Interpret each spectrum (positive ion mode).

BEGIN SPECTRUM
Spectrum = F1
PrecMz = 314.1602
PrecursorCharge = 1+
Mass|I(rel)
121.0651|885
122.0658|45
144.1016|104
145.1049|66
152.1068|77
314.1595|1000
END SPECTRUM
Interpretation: Ion C15H24NO6+, likely [M+H]+ of C15H23NO6; structure open. Retention time: 19 s.
Candidates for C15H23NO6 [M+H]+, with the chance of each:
CNCCc1ccc(OC2OC(CO)C(O)C(O)C2O)cc1 (in silico), p=0.23
something else, p=0.77
Annotated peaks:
121.0651 C8H9O+
144.1016 C7H14NO2+
152.1068 C9H14NO+
314.1595 precursor

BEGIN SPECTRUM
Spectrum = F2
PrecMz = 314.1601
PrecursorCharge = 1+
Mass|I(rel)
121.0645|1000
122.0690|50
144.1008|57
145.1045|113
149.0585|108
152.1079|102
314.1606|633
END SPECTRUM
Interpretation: Ion C15H24NO6+, likely [M+H]+ of C15H23NO6; structure open. Retention time: 20 s.
Candidates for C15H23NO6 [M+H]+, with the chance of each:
CNCCc1ccc(OC2OC(CO)C(O)C(O)C2O)cc1 (in silico), p=0.23
something else, p=0.77
Annotated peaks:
121.0645 C8H9O+
144.1008 C7H14NO2+
149.0585 C9H9O2+
152.1079 C9H14NO+
314.1606 precursor

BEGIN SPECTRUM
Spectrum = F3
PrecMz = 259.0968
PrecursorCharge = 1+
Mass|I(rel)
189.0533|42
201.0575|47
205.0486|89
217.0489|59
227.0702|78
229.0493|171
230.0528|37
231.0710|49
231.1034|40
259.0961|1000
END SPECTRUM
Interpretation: Composition C15H15O4+; not identified further. Retention time: 24 s.
Annotated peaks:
189.0533 C11H9O3+
205.0486 C11H9O4+
217.0489 C12H9O4+
227.0702 C14H11O3+
229.0493 C13H9O4+
231.1034 C14H15O3+
259.0961 precursor

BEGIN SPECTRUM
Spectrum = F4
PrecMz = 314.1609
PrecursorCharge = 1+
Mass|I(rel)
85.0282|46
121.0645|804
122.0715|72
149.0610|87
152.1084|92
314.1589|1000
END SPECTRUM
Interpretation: Ion C15H24NO6+, likely [M+H]+ of C15H23NO6; structure open. Retention time: 25 s.
Candidates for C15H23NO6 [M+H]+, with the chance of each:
CNCCc1ccc(OC2OC(CO)C(O)C(O)C2O)cc1 (in silico), p=0.23
something else, p=0.77
Annotated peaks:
85.0282 C4H5O2+
121.0645 C8H9O+
149.0610 C9H9O2+
152.1084 C9H14NO+
314.1589 precursor

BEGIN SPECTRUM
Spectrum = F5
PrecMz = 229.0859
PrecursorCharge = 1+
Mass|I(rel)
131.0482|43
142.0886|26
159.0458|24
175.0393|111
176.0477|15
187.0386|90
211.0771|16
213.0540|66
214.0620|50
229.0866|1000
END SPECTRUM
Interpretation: Ion C14H13O3+, likely [M+H]+ of C14H12O3; structure open. Retention time: 26 s.
Candidates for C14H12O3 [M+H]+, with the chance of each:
Seselin, CC1(C)C=Cc2c(ccc3ccc(=O)oc23)O1, p=0.18
Xanthyletin, CC1(C)C=Cc2cc3ccc(=O)oc3cc2O1, p=0.11
something else, p=0.71
Annotated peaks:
131.0482 C9H7O+
175.0393 C10H7O3+
187.0386 C11H7O3+
211.0771 C14H11O2+
213.0540 C13H9O3+
229.0866 precursor

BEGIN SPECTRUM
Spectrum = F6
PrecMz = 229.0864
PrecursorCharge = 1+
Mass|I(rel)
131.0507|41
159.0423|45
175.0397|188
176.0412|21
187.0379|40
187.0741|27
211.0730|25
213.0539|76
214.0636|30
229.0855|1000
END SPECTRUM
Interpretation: Composition C14H13O3+; not identified further. Retention time: 28 s.
Annotated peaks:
131.0507 C9H7O+
175.0397 C10H7O3+
187.0379 C11H7O3+
187.0741 C12H11O2+
213.0539 C13H9O3+
229.0855 precursor

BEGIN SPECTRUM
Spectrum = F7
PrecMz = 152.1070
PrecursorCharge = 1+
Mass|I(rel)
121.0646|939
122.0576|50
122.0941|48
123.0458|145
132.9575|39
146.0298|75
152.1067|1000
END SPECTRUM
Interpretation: Composition C9H14NO+; not identified further. Retention time: 32 s.
Annotated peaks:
121.0646 C8H9O+
152.1067 precursor

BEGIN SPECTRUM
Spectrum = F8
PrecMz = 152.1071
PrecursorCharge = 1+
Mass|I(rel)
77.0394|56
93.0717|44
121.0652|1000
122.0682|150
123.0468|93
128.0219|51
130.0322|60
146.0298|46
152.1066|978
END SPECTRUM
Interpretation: Composition C9H14NO+; not identified further. Retention time: 34 s.
Annotated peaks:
77.0394 C6H5+
121.0652 C8H9O+
152.1066 precursor

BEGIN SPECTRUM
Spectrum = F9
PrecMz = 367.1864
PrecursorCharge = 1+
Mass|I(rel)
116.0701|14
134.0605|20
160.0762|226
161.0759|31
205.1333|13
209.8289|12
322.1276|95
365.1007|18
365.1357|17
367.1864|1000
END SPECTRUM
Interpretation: Ion C18H27N2O6+, likely [M+H]+ of C18H26N2O6; structure open. Retention time: 42 s.
Candidates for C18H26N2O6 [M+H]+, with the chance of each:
CN(C)CCc1c[nH]c2ccc(OC3OC(CO)C(O)C(O)C3O)cc12, p=0.54
CN(C)CCc1c[nH]c2cc(OC3OC(CO)C(O)C(O)C3O)ccc12, p=0.18
something else, p=0.28
Annotated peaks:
116.0701 C5H10NO2+
134.0605 C8H8NO+
160.0762 C10H10NO+
205.1333 C12H17N2O+
322.1276 C16H20NO6+
367.1864 precursor

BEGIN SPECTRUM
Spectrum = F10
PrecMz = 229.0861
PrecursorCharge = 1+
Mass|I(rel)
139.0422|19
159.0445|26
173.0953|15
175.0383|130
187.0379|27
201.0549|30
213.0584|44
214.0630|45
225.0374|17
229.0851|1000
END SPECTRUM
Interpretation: Composition C14H13O3+; not identified further. Retention time: 59 s.
Candidates, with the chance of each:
Marmesin, CC(C)(O)C1Cc2cc3ccc(=O)oc3cc2O1 as [M+H-H2O]+, p=0.25
8-(2,3-dihydroxy-3-methylbutyl)-7-hydroxychromen-2-one, CC(C)(O)C(O)Cc1c(O)ccc2ccc(=O)oc12 as [M+H-2H2O]+, p=0.08
Aegelinol, CC1(C)Oc2cc3oc(=O)ccc3cc2CC1O as [M+H-H2O]+, p=0.05
something else, p=0.62
Annotated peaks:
159.0445 C10H7O2+
173.0953 C12H13O+
175.0383 C10H7O3+
187.0379 C11H7O3+
201.0549 C12H9O3+
229.0851 precursor

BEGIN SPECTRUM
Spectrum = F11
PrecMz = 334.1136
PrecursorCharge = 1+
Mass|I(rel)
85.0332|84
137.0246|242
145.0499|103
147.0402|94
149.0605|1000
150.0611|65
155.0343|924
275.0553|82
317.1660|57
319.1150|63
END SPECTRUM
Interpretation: Composition C13H20NO9+; not identified further. Retention time: 60 s.
Annotated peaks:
137.0246 C7H5O3+
145.0499 C6H9O4+
149.0605 C9H9O2+
155.0343 C7H7O4+

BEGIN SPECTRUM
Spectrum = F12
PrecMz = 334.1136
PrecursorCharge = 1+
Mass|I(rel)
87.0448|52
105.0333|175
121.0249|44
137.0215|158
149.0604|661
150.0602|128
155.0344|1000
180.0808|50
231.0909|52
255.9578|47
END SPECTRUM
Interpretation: Composition C13H20NO9+; not identified further. Retention time: 61 s.
Annotated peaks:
87.0448 C4H7O2+
105.0333 C7H5O+
149.0604 C9H9O2+
155.0344 C7H7O4+

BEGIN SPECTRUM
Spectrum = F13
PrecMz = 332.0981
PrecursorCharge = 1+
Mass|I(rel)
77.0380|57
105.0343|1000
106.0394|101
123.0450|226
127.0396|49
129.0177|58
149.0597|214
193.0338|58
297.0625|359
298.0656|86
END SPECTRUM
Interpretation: Ion C13H18NO9+, likely [M+NH4]+ of C13H14O9; structure open. Retention time: 68 s.
Candidates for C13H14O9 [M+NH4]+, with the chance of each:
2-benzoyloxy-3,4,5-trihydroxyhexanedioic acid, O=C(OC(C(=O)O)C(O)C(O)C(O)C(=O)O)c1ccccc1, p=0.50
O=C(OC(C(O)C(=O)O)C(O)C(O)C(=O)O)c1ccccc1 (in silico), p=0.04
something else, p=0.46
Annotated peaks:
77.0380 C6H5+
105.0343 C7H5O+
123.0450 C7H7O2+
127.0396 C6H7O3+
129.0177 C5H5O4+
149.0597 C9H9O2+
193.0338 C6H9O7+
297.0625 C13H13O8+

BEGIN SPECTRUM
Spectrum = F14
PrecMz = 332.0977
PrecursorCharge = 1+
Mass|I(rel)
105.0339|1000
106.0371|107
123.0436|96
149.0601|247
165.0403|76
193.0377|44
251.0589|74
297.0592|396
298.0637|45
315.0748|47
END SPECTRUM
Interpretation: Ion C13H18NO9+, likely [M+NH4]+ of C13H14O9; structure open. Retention time: 69 s.
Candidates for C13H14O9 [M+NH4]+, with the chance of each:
2-benzoyloxy-3,4,5-trihydroxyhexanedioic acid, O=C(OC(C(=O)O)C(O)C(O)C(O)C(=O)O)c1ccccc1, p=0.50
O=C(OC(C(O)C(=O)O)C(O)C(O)C(=O)O)c1ccccc1 (in silico), p=0.04
something else, p=0.46
Annotated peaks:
105.0339 C7H5O+
123.0436 C7H7O2+
149.0601 C9H9O2+
165.0403 C5H9O6+
297.0592 C13H13O8+

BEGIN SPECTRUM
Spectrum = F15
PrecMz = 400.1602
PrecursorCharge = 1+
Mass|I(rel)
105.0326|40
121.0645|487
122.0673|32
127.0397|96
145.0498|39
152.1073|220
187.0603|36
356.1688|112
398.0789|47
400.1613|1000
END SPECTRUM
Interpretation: Ion C18H26NO9+, likely [M+H]+ of C18H25NO9; structure open. Class: Organooxygen compounds. Retention time: 70 s.
Candidates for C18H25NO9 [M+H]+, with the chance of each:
CNCCc1ccc(OC2OC(COC(=O)CC(=O)O)C(O)C(O)C2O)cc1 (in silico), p=0.22
something else, p=0.78
Annotated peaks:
105.0326 C7H5O+
121.0645 C8H9O+
127.0397 C6H7O3+
145.0498 C6H9O4+
152.1073 C9H14NO+
187.0603 C8H11O5+
356.1688 C17H26NO7+
400.1613 precursor

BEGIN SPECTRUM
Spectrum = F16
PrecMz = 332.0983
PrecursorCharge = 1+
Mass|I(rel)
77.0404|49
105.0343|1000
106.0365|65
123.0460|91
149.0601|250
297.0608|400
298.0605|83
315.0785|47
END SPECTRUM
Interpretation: Ion C13H18NO9+, likely [M+NH4]+ of C13H14O9; structure open. Retention time: 71 s.
Candidates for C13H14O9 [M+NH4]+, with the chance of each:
2-benzoyloxy-3,4,5-trihydroxyhexanedioic acid, O=C(OC(C(=O)O)C(O)C(O)C(O)C(=O)O)c1ccccc1, p=0.50
O=C(OC(C(O)C(=O)O)C(O)C(O)C(=O)O)c1ccccc1 (in silico), p=0.04
something else, p=0.46
Annotated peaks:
105.0343 C7H5O+
149.0601 C9H9O2+
297.0608 C13H13O8+

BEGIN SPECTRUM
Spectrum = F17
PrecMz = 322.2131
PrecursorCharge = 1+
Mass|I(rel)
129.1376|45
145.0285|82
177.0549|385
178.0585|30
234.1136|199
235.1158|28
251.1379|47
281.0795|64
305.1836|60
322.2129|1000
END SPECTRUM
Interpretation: Ion C17H28N3O3+, likely [M+H]+ of C17H27N3O3; structure open. Class: Phenols. Retention time: 75 s.
Candidates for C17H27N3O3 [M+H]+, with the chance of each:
COc1cc(C=CC(=O)NCCCNCCCCN)ccc1O (in silico), p=0.18
COc1cc(C=CC(=O)NCCCCNCCCN)ccc1O, p=0.15
something else, p=0.67
Annotated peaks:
129.1376 C7H17N2+
145.0285 C9H5O2+
177.0549 C10H9O3+
234.1136 C13H16NO3+
251.1379 C13H19N2O3+
305.1836 C17H25N2O3+
322.2129 precursor

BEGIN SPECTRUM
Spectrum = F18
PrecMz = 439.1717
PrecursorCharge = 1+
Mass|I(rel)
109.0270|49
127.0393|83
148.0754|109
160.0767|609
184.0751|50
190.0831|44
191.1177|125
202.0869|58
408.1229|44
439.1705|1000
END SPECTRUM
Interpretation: Ion C20H27N2O9+, likely [M+H]+ of C20H26N2O9; structure open. Retention time: 75 s.
Candidates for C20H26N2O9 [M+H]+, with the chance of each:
CNCCc1c[nH]c2ccc(OC3OC(COC(=O)CC(=O)O)C(O)C(O)C3O)cc12 (in silico), p=0.18
something else, p=0.82
Annotated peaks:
127.0393 C6H7O3+
148.0754 C9H10NO+
160.0767 C10H10NO+
184.0751 C12H10NO+
191.1177 C11H15N2O+
202.0869 C12H12NO2+
439.1705 precursor

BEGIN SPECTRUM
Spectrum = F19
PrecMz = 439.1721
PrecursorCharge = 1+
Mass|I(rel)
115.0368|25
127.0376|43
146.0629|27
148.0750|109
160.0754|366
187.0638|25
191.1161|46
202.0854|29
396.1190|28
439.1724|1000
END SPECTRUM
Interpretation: Ion C20H27N2O9+, likely [M+H]+ of C20H26N2O9; structure open. Retention time: 76 s.
Candidates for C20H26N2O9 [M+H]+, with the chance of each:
CNCCc1c[nH]c2ccc(OC3OC(COC(=O)CC(=O)O)C(O)C(O)C3O)cc12 (in silico), p=0.18
something else, p=0.82
Annotated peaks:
148.0750 C9H10NO+
160.0754 C10H10NO+
202.0854 C12H12NO2+
439.1724 precursor

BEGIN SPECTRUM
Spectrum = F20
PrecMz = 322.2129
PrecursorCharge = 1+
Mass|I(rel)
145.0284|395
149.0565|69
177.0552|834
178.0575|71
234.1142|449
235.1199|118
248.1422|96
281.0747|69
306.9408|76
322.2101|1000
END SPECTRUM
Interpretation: Ion C17H28N3O3+, likely [M+H]+ of C17H27N3O3; structure open. Retention time: 76 s.
Candidates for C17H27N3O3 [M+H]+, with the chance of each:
COc1cc(C=CC(=O)NCCCCNCCCN)ccc1O, p=0.36
COc1cc(C=CC(=O)NCCCNCCCCN)ccc1O (in silico), p=0.13
something else, p=0.51
Annotated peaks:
145.0284 C9H5O2+
177.0552 C10H9O3+
234.1142 C13H16NO3+
322.2101 precursor

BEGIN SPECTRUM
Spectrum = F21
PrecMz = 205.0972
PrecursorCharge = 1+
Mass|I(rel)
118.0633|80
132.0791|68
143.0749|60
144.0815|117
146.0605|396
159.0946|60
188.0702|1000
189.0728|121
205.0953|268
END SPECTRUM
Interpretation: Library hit: Tryptophan; C11H12N2O2; [M+H]+; NC(Cc1c[nH]c2ccccc12)C(=O)O. Alternative with the same formula: O=C(O)CNCc1c[nH]c2ccccc12. (Organoheterocyclic compounds > Indoles and derivatives). Retention time: 77 s.
Annotated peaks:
144.0815 C10H10N+
146.0605 C9H8NO+
188.0702 C11H10NO2+
205.0953 precursor

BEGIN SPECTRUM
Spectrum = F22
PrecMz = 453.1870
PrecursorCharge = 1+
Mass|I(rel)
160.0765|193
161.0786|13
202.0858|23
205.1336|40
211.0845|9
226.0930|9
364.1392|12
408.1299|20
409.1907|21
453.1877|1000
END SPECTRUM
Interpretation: Ion C21H29N2O9+, likely [M+H]+ of C21H28N2O9; structure open. Retention time: 78 s.
Candidates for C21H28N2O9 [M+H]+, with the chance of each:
CN(C)CCc1c[nH]c2ccc(OC3OC(COC(=O)CC(=O)O)C(O)C(O)C3O)cc12 (in silico), p=0.10
something else, p=0.90
Annotated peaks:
160.0765 C10H10NO+
202.0858 C12H12NO2+
205.1336 C12H17N2O+
226.0930 C7H16NO7+
364.1392 C18H22NO7+
408.1299 C19H22NO9+
453.1877 precursor

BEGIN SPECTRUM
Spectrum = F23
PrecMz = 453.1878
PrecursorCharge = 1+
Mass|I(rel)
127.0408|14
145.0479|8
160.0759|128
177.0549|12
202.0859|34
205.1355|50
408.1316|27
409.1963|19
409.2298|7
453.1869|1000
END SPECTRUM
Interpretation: Ion C21H29N2O9+, likely [M+H]+ of C21H28N2O9; structure open. Retention time: 79 s.
Candidates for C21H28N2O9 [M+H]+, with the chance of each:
CN(C)CCc1c[nH]c2ccc(OC3OC(COC(=O)CC(=O)O)C(O)C(O)C3O)cc12 (in silico), p=0.12
CN(C)CCc1c[nH]c2cccc(OC3OC(COC(=O)CC(=O)O)C(O)C(O)C3O)c12 (in silico), p=0.06
something else, p=0.82
Annotated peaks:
160.0759 C10H10NO+
177.0549 C10H9O3+
202.0859 C12H12NO2+
205.1355 C12H17N2O+
408.1316 C19H22NO9+
409.1963 C20H29N2O7+
453.1869 precursor

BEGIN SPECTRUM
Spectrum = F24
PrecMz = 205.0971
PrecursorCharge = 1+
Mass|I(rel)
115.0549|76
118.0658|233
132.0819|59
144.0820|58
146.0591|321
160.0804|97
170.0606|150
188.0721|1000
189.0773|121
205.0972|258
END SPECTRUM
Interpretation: Formula C11H12N2O2, ion [M+H]+. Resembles Tryptophan (NC(Cc1c[nH]c2ccccc12)C(=O)O) but not peak for peak; possibly an isomer. The spectrum does not separate it from O=C(O)CNCc1c[nH]c2ccccc12. (Indoles and derivatives). Retention time: 79 s.
Annotated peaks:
115.0549 C9H7+
118.0658 C8H8N+
132.0819 C9H10N+
144.0820 C10H10N+
146.0591 C9H8NO+
170.0606 C11H8NO+
188.0721 C11H10NO2+
205.0972 precursor

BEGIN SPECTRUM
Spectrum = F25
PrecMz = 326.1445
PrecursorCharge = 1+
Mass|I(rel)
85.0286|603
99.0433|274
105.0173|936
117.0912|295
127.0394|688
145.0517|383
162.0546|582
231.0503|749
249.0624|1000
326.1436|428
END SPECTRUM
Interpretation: Composition C12H24NO9+; not identified further. Class: Organooxygen compounds. Retention time: 82 s.
Annotated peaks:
85.0286 C4H5O2+
99.0433 C5H7O2+
105.0173 C3H5O4+
117.0912 C6H13O2+
127.0394 C6H7O3+
162.0546 C9H8NO2+
231.0503 C9H11O7+
249.0624 C9H13O8+
326.1436 precursor

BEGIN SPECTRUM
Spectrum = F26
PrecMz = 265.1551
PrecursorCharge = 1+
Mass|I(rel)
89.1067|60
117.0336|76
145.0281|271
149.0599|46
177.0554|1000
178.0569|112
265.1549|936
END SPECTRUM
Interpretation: Level 2: Feruloylputrescine | C14H20N2O3 | [M+H]+ | COc1cc(C=CC(=O)NCCCCN)ccc1O. Belongs to Phenylpropanoids and polyketides > Cinnamic acids and derivatives. Retention time: 83 s.
Annotated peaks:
89.1067 C4H13N2+ (piece *NCCCCN)
117.0336 C8H5O+
145.0281 C9H5O2+
149.0599 C9H9O2+ (piece *C=Cc1ccc(O)c(OC)c1)
177.0554 C10H9O3+ feruloyl acylium
265.1549 precursor

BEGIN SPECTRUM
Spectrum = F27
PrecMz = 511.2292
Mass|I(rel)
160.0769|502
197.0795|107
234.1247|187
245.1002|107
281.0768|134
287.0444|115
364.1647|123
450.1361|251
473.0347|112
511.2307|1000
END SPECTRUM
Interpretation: Unknown. Retention time: 85 s.

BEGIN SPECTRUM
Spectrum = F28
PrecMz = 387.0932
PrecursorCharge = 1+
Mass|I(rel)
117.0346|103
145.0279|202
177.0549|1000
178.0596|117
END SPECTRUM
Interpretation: Ion C16H19O11+, likely [M+H]+ of C16H18O11; structure open. Retention time: 87 s.
Candidates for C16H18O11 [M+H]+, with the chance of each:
O-Feruloylgalactaric acid, COc1cc(C=CC(=O)OC(C(=O)O)C(O)C(O)C(O)C(=O)O)ccc1O, p=0.30
something else, p=0.70
Annotated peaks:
117.0346 C8H5O+
145.0279 C9H5O2+
177.0549 C10H9O3+

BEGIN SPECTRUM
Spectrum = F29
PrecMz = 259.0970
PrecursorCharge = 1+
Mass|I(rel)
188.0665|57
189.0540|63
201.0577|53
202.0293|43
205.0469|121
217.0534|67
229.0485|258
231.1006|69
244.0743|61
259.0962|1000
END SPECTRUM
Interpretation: Composition C15H15O4+; not identified further. Retention time: 90 s.
Candidates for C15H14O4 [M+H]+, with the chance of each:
5-Methoxyseselin, COc1cc2c(c3oc(=O)ccc13)C=CC(C)(C)O2, p=0.07
9-methoxy-2,3,5-trimethylfuro[3,2-g]chromen-7-one, COc1c2oc(=O)cc(C)c2cc2c(C)c(C)oc12, p=0.04
something else, p=0.89
Annotated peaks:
189.0540 C11H9O3+
229.0485 C13H9O4+
231.1006 C14H15O3+
259.0962 precursor

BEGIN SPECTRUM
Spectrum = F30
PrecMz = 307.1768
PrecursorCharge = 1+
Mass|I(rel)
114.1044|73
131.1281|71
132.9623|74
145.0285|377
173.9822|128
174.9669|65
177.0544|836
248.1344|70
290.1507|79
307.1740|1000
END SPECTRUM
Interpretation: Ion C15H23N4O3+, likely [M+H]+ of C15H22N4O3; structure open. Class: Cinnamic acids and derivatives. Retention time: 93 s.
Candidates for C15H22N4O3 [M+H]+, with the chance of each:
Feruloyl agmatine, COc1cc(C=CC(=O)NCCCCNC(=N)N)ccc1O, p=0.31
something else, p=0.69
Annotated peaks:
131.1281 C5H15N4+
145.0285 C9H5O2+
177.0544 C10H9O3+
290.1507 C15H20N3O3+
307.1740 precursor

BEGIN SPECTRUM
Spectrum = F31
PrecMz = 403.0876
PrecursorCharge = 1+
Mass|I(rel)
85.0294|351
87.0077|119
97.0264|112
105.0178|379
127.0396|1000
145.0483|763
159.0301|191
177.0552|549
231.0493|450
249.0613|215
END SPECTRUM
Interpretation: Ion C16H19O12+, likely [M+H]+ of C16H18O12; structure open. Retention time: 96 s.
Annotated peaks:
85.0294 C4H5O2+
87.0077 C3H3O3+
105.0178 C3H5O4+
127.0396 C6H7O3+
145.0483 C6H9O4+
159.0301 C6H7O5+
177.0552 C10H9O3+
231.0493 C9H11O7+
249.0613 C9H13O8+

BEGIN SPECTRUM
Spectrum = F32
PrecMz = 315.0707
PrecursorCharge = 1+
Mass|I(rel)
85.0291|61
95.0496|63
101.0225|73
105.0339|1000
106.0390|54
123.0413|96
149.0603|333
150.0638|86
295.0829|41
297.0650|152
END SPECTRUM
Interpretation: Composition C13H15O9+; not identified further. Another ion of the same compound would help confirm this. Retention time: 98 s.
Annotated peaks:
85.0291 C4H5O2+
95.0496 C6H7O+
101.0225 C4H5O3+
105.0339 C7H5O+
149.0603 C9H9O2+

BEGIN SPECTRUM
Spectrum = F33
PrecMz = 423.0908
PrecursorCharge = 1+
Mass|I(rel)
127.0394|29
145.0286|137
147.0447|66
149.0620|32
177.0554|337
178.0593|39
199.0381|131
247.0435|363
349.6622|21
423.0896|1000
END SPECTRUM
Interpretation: Ion C17H20NaO11+, likely [M+Na]+ of C17H20O11; structure open. Retention time: 104 s.
Candidates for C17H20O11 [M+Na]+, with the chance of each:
COc1cc(C=CC(=O)OC(C(=O)O)C(O)C(OC)C(O)C(=O)O)ccc1O, p=0.13
something else, p=0.87
Annotated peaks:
127.0394 C6H7O3+
145.0286 C9H5O2+
147.0447 C9H7O2+
177.0554 C10H9O3+
423.0896 precursor

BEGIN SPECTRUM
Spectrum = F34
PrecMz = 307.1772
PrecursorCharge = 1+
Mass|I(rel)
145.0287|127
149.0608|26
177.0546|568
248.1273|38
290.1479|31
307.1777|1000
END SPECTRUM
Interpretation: Putatively Feruloyl agmatine (C15H22N4O3, [M+H]+): COc1cc(C=CC(=O)NCCCCN=C(N)N)ccc1O. Class: Phenylpropanoids and polyketides > Cinnamic acids and derivatives. Retention time: 107 s.
Annotated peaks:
145.0287 C9H5O2+
149.0608 C9H9O2+ (piece *C=Cc1ccc(O)c(OC)c1)
177.0546 C10H9O3+ feruloyl acylium
248.1273 C14H18NO3+ (piece *CCCCNC(=O)C=Cc1ccc(O)c(OC)c1)
290.1479 C15H20N3O3+
307.1777 precursor

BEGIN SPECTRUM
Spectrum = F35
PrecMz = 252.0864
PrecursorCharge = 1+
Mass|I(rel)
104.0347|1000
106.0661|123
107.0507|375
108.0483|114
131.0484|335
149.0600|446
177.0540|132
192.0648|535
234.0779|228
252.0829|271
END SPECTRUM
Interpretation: Ion C12H14NO5+, likely [M+H]+ of C12H13NO5; structure open. Retention time: 107 s.
Candidates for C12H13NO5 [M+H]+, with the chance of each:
O=C(O)CC(=O)NC(CC(=O)O)c1ccccc1 (in silico), p=0.21
something else, p=0.79
Annotated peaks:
104.0347 C3H6NO3+
106.0661 C7H8N+
107.0507 C7H7O+
131.0484 C9H7O+
149.0600 C9H9O2+
177.0540 C10H9O3+
192.0648 C10H10NO3+
234.0779 C12H12NO4+

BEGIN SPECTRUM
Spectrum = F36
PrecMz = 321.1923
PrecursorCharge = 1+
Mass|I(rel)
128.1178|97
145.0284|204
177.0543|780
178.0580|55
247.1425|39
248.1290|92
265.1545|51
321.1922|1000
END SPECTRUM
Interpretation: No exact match. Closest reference: Feruloyl agmatine, COc1cc(C=CC(=O)NCCCCN=C(N)N)ccc1O ([M+H]+ 307.1765), shifted by +14.0157 (+CH2). 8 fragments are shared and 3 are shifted. So [M+H]+ of C16H24N4O3. Suggests one more CH2 (methylated form or homolog). The scaffold is a hypothesis. Retention time: 112 s.
Annotated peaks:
128.1178 C6H14N3+
145.0284 C9H5O2+
177.0543 C10H9O3+
247.1425 C14H19N2O2+
248.1290 C14H18NO3+
321.1922 precursor

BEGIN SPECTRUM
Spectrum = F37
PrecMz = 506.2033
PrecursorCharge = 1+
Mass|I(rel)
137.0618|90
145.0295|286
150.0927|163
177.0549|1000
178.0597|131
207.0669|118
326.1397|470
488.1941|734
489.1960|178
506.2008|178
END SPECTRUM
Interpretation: Ion C25H32NO10+, likely [M+H]+ of C25H31NO10; structure open. Retention time: 118 s.
Annotated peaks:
145.0295 C9H5O2+
150.0927 C9H12NO+
177.0549 C10H9O3+
207.0669 C11H11O4+
326.1397 C19H20NO4+
488.1941 C25H30NO9+
506.2008 precursor

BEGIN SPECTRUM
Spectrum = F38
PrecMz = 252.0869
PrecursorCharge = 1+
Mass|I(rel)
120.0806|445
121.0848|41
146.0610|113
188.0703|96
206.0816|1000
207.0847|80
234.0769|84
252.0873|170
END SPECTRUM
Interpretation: Composition C12H14NO5+; not identified further. Class: Carboxylic acids and derivatives. Retention time: 119 s.
Annotated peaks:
120.0806 C8H10N+
146.0610 C9H8NO+
188.0703 C11H10NO2+
206.0816 C11H12NO3+
234.0769 C12H12NO4+
252.0873 precursor

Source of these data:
Source: Citrus sinensis
MS platform: maXis 4G
Preparation in this study: Ethanol extraction of leaf, budwood and root tissue; LC-MS/MS on a Bruker maXis 4G qTOF; ethanol blanks run on plates.
Material: Budwood
Strain: Valencia scion
Health: Sick
Disease rating: 4
Extract: ethanol
Genotype: rootstock Swingle
Setting: orchard grove
Title: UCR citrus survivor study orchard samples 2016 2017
